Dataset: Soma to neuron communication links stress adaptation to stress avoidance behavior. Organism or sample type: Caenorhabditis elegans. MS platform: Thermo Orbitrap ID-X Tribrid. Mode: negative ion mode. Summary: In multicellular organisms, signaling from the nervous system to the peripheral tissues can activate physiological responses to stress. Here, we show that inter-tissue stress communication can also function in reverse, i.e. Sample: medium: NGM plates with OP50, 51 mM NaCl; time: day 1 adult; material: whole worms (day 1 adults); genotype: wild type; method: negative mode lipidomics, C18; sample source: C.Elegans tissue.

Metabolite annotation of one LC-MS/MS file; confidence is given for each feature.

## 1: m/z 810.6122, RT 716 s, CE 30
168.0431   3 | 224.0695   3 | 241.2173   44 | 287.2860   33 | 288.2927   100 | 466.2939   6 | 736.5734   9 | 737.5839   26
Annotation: No confident match or formula.

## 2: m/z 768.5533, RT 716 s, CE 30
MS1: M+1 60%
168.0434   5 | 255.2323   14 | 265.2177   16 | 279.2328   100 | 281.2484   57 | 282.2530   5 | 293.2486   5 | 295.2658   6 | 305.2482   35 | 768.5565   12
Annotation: Likely formula C43H80NO8P ([M-H]-, ion C43H79NO8P-). Likely class: Glycerophospholipids.
Structure candidates for C43H80NO8P [M-H]-, most likely first: PE-NMe2(18:2(9Z,12Z)/18:1(9Z)), CCCCCC=CCC=CCCCCCCCC(=O)OCC(COP(=O)(O)OCCN(C)C)OC(=O)CCCCCCCC=CCCCCCCCC: 0.14; PE-NMe2(18:1(9Z)/18:2(9Z,12Z)), CCCCCC=CCC=CCCCCCCCC(=O)OC(COC(=O)CCCCCCCC=CCCCCCCCC)COP(=O)(O)OCCN(C)C: 0.03; none of these: 0.83
Annotated peaks: 768.5565 C43H79NO8P- precursor; 305.2482 C20H33O2-; 293.2486 C19H33O2-; 281.2484 C18H33O2-; 279.2328 C18H31O2-; 265.2177 C17H29O2-; 255.2323 C16H31O2-; 168.0434 C4H11NO4P-

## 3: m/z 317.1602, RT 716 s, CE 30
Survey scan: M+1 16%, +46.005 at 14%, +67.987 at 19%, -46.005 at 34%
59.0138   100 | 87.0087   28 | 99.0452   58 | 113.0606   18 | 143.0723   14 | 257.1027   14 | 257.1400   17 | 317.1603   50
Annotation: Ion formula C15H25O7-; adduct and structure open.
Annotated peaks: 317.1603 C15H25O7- precursor; 257.1400 C13H21O5- (C2H4O2 lost); 257.1027 C12H17O6- (C3H8O lost); 143.0723 C7H11O3-; 113.0606 C6H9O2-; 99.0452 C5H7O2-; 87.0087 C3H3O3-; 59.0138 C2H3O2-

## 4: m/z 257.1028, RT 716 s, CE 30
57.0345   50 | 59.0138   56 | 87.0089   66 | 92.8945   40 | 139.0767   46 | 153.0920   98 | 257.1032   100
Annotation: Ion formula C12H17O6-; adduct and structure open.
Annotated peaks: 257.1032 C12H17O6- precursor; 153.0920 C9H13O2-; 139.0767 C8H11O2-; 87.0089 C3H3O3-; 59.0138 C2H3O2-; 57.0345 C3H5O-

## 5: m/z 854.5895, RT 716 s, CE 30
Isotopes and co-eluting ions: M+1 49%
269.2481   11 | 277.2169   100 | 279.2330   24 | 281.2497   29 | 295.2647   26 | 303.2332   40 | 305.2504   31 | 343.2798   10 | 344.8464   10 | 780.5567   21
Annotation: Fragments are those of a phosphatidylcholine. Mass fits PC 37:4, C45H82NO8P, as [M+CH3COO]-.
Annotated peaks: 780.5567 C44H79NO8P- (C3H6O2 lost); 303.2332 C20H31O2-; 295.2647 C19H35O2-; 279.2330 C18H31O2-; 277.2169 C18H29O2-; 269.2481 C17H33O2-

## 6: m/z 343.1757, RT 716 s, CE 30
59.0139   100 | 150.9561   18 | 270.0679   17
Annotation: Ion formula C17H27O7-; adduct and structure open.
Annotated peaks: 59.0139 C2H3O2-

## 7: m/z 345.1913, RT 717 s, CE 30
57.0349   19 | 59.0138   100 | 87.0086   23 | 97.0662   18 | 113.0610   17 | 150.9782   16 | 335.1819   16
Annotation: Ion formula C17H29O7-; adduct and structure open.
Annotated peaks: 113.0610 C6H9O2-; 97.0662 C6H9O-; 87.0086 C3H3O3-; 59.0138 C2H3O2-; 57.0349 C3H5O-

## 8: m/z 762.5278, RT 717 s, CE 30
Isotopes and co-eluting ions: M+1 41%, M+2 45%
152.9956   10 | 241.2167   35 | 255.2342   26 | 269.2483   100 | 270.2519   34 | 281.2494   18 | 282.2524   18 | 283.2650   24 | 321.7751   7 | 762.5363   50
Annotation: Unassigned.

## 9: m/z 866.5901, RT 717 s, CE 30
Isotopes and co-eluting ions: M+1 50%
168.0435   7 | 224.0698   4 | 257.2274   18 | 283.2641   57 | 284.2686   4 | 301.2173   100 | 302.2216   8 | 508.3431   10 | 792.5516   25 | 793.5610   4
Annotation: Fragments are those of a phosphatidylcholine. Mass fits PC 18:0_20:5, C46H82NO8P, as [M+CH3COO]-. Chain lengths come from the fragments; sn-positions and double-bond positions are open.
Annotated peaks: 301.2173 C20H29O2-; 283.2641 C18H35O2-; 257.2274 C19H29-; 224.0698 C7H15NO5P-; 168.0435 C4H11NO4P-

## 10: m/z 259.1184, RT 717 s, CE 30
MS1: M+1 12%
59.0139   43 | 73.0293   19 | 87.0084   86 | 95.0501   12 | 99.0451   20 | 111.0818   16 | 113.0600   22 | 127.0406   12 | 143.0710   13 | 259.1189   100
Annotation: Ion formula C12H19O6-; adduct and structure open.
Annotated peaks: 259.1189 C12H19O6- precursor; 143.0710 C7H11O3-; 127.0406 C6H7O3-; 113.0600 C6H9O2-; 111.0818 C7H11O-; 99.0451 C5H7O2-; 95.0501 C6H7O-; 87.0084 C3H3O3-; 73.0293 C3H5O2-; 59.0139 C2H3O2-

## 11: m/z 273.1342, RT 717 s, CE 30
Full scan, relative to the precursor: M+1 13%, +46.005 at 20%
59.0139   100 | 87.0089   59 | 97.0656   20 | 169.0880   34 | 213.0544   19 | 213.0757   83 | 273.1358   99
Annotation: Ion formula C13H21O6-; adduct and structure open.
Annotated peaks: 273.1358 C13H21O6- precursor; 97.0656 C6H9O-; 87.0089 C3H3O3-; 59.0139 C2H3O2-

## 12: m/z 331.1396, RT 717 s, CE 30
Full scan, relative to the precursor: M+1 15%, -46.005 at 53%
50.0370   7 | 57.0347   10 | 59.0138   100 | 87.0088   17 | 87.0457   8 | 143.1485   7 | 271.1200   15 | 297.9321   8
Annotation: Ion formula C15H23O8-; adduct and structure open.
Annotated peaks: 87.0457 C4H7O2-; 87.0088 C3H3O3-; 59.0138 C2H3O2-; 57.0347 C3H5O-

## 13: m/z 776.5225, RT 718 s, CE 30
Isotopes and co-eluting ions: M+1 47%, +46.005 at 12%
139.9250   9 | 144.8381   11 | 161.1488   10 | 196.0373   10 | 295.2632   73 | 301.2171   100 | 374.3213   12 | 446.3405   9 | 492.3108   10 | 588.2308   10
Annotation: Lipid: PE 19:1_20:5 (C44H76NO8P, [M-H]-). Double-bond positions are not determined.
Annotated peaks: 446.3405 C24H49NO4P-; 301.2171 C20H29O2-; 295.2632 C19H35O2-; 196.0373 C5H11NO5P-

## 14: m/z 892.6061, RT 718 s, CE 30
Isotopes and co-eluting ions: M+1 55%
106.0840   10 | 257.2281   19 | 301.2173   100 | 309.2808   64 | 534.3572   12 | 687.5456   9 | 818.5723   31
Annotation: Fragments are those of a phosphatidylcholine. Mass fits PC 20:1_20:5, C48H84NO8P, as [M+CH3COO]-.
Annotated peaks: 818.5723 C47H81NO8P- (C3H6O2 lost); 534.3572 C27H53NO7P-; 301.2173 C20H29O2-; 257.2281 C19H29-

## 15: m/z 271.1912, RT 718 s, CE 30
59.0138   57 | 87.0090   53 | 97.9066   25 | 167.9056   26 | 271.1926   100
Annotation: Ion formula C15H27O4-; adduct and structure open.
Annotated peaks: 271.1926 C15H27O4- precursor; 87.0090 C3H3O3-; 59.0138 C2H3O2-

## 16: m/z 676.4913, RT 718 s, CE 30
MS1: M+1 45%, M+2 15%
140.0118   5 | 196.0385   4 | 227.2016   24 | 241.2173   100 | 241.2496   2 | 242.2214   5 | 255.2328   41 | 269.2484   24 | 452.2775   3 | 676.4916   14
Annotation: PE 31:0, C36H72NO8P, [M-H]-; phosphatidylethanolamine by its class-specific fragments.
Annotated peaks: 676.4916 C36H71NO8P- precursor; 269.2484 C17H33O2-; 255.2328 C16H31O2-; 241.2173 C15H29O2-; 227.2016 C14H27O2-; 140.0118 C2H7NO4P-

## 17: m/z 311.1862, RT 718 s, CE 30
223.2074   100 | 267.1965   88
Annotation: Ion formula C17H27O5-; adduct and structure open.
Annotated peaks: 267.1965 C16H27O3- (CO2 lost); 223.2074 C15H27O- (C2O4 lost)

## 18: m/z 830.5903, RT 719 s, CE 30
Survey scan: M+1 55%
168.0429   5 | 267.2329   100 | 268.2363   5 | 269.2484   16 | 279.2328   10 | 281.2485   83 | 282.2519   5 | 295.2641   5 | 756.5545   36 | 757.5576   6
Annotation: Lipid: PC 17:1_18:1 (C43H82NO8P, [M+CH3COO]-).
Annotated peaks: 756.5545 C42H79NO8P- (C3H6O2 lost); 295.2641 C19H35O2-; 281.2485 C18H33O2-; 279.2328 C18H31O2-; 269.2484 C17H33O2-; 267.2329 C17H31O2-; 168.0429 C4H11NO4P-

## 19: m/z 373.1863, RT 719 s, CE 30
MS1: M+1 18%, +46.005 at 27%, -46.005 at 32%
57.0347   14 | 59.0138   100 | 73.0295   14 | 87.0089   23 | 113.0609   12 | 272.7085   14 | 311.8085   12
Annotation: Ion formula C18H29O8-; adduct and structure open.
Annotated peaks: 113.0609 C6H9O2-; 87.0089 C3H3O3-; 73.0295 C3H5O2-; 59.0138 C2H3O2-; 57.0347 C3H5O-

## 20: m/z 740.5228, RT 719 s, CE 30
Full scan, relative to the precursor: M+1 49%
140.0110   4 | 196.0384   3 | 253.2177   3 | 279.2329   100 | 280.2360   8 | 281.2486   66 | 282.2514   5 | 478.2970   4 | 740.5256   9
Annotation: PE 18:1_18:2, C41H76NO8P, [M-H]-; phosphatidylethanolamine by its class-specific fragments. Chain lengths come from the fragments; sn-positions and double-bond positions are open.
Annotated peaks: 740.5256 C41H75NO8P- precursor; 281.2486 C18H33O2-; 279.2329 C18H31O2-

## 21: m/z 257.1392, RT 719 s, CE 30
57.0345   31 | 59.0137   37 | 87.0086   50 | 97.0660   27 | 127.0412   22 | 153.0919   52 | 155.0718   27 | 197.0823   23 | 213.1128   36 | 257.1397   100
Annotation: Ion formula C13H21O5-; adduct and structure open.
Annotated peaks: 257.1397 C13H21O5- precursor; 213.1128 C11H17O4- (C2H4O lost); 197.0823 C10H13O4- (C3H8O lost); 155.0718 C8H11O3-; 153.0919 C9H13O2-; 97.0660 C6H9O-; 87.0086 C3H3O3-; 59.0137 C2H3O2-; 57.0345 C3H5O-

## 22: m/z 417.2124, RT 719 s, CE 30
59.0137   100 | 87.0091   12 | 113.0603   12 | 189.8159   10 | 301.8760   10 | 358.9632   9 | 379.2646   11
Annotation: Ion formula C20H33O9-; adduct and structure open.
Annotated peaks: 113.0603 C6H9O2-; 87.0091 C3H3O3-; 59.0137 C2H3O2-

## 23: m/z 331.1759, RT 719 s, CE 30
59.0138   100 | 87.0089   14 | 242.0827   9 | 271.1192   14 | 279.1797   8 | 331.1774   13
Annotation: Ion formula C16H27O7-; adduct and structure open.
Annotated peaks: 331.1774 C16H27O7- precursor; 271.1192 C13H19O6- (C3H8O lost); 87.0089 C3H3O3-; 59.0138 C2H3O2-

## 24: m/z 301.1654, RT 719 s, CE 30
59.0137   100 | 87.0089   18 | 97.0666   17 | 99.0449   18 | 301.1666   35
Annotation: Ion formula C15H25O6-; adduct and structure open.
Annotated peaks: 301.1666 C15H25O6- precursor; 99.0449 C5H7O2-; 97.0666 C6H9O-; 87.0089 C3H3O3-; 59.0137 C2H3O2-

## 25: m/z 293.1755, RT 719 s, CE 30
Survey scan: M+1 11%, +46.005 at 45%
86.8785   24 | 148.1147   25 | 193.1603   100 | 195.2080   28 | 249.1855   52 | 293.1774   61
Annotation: Ion formula C17H25O4-; adduct and structure open.
Annotated peaks: 293.1774 C17H25O4- precursor; 249.1855 C16H25O2- (CO2 lost); 193.1603 C13H21O-

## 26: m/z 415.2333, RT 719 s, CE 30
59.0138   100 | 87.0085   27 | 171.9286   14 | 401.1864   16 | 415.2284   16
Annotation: Ion formula C21H35O8-; adduct and structure open.
Annotated peaks: 87.0085 C3H3O3-; 59.0138 C2H3O2-

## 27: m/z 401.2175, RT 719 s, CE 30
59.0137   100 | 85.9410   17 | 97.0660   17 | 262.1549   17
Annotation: Ion formula C20H33O8-; adduct and structure open.
Annotated peaks: 97.0660 C6H9O-; 59.0137 C2H3O2-

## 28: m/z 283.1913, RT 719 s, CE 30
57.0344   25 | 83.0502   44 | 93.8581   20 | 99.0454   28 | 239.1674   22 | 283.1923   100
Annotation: Ion formula C16H27O4-; adduct and structure open.
Annotated peaks: 283.1923 C16H27O4- precursor; 99.0454 C5H7O2-; 83.0502 C5H7O-; 57.0344 C3H5O-

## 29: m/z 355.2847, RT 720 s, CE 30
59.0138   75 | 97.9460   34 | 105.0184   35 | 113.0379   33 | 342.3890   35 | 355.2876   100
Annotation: Ion formula C21H39O4-; adduct and structure open.
Annotated peaks: 355.2876 C21H39O4- precursor; 105.0184 C3H5O4-; 59.0138 C2H3O2-

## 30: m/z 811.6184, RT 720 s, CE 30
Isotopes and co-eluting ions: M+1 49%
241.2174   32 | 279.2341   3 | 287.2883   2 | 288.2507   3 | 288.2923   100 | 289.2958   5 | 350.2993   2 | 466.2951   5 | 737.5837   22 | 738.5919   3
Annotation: No confident match or formula.

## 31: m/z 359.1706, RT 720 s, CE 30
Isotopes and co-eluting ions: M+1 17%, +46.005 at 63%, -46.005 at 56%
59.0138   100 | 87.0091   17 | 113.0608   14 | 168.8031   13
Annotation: Ion formula C17H27O8-; adduct and structure open.
Annotated peaks: 113.0608 C6H9O2-; 87.0091 C3H3O3-; 59.0138 C2H3O2-

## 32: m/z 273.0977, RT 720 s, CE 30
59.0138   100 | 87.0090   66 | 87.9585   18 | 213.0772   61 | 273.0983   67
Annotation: Ion formula C12H17O7-; adduct and structure open.
Annotated peaks: 273.0983 C12H17O7- precursor; 213.0772 C10H13O5- (C2H4O2 lost); 87.0090 C3H3O3-; 59.0138 C2H3O2-

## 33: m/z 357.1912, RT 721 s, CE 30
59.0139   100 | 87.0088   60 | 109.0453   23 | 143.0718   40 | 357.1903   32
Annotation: Ion formula C18H29O7-; adduct and structure open.
Annotated peaks: 357.1903 C18H29O7- precursor; 143.0718 C7H11O3-; 87.0088 C3H3O3-; 59.0139 C2H3O2-

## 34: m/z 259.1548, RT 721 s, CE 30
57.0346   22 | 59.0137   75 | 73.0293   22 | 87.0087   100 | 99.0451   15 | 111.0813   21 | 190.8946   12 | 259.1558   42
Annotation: Ion formula C13H23O5-; adduct and structure open.
Annotated peaks: 259.1558 C13H23O5- precursor; 111.0813 C7H11O-; 99.0451 C5H7O2-; 87.0087 C3H3O3-; 73.0293 C3H5O2-; 59.0137 C2H3O2-; 57.0346 C3H5O-

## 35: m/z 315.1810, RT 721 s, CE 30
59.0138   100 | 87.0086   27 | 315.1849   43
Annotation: Ion formula C16H27O6-; adduct and structure open.
Annotated peaks: 315.1849 C16H27O6- precursor; 87.0086 C3H3O3-; 59.0138 C2H3O2-

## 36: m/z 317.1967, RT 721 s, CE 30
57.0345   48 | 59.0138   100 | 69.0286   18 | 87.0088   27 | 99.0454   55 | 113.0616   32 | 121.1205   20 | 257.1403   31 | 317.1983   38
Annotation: Ion formula C16H29O6-; adduct and structure open.
Annotated peaks: 317.1983 C16H29O6- precursor; 257.1403 C13H21O5- (C3H8O lost); 113.0616 C6H9O2-; 99.0454 C5H7O2-; 87.0088 C3H3O3-; 59.0138 C2H3O2-; 57.0345 C3H5O-

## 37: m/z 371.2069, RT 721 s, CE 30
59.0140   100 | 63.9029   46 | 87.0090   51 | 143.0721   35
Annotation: Ion formula C19H31O7-; adduct and structure open.
Annotated peaks: 143.0721 C7H11O3-; 87.0090 C3H3O3-; 59.0140 C2H3O2-

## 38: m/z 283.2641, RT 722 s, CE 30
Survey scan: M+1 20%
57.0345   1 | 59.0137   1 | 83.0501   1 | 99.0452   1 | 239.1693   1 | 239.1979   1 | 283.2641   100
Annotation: Ion formula C18H35O2-; adduct and structure open. Likely class: Fatty Acyls. May be an in-source fragment.
Annotated peaks: 283.2641 C18H35O2- precursor; 99.0452 C5H7O2-; 83.0501 C5H7O-; 59.0137 C2H3O2-; 57.0345 C3H5O-
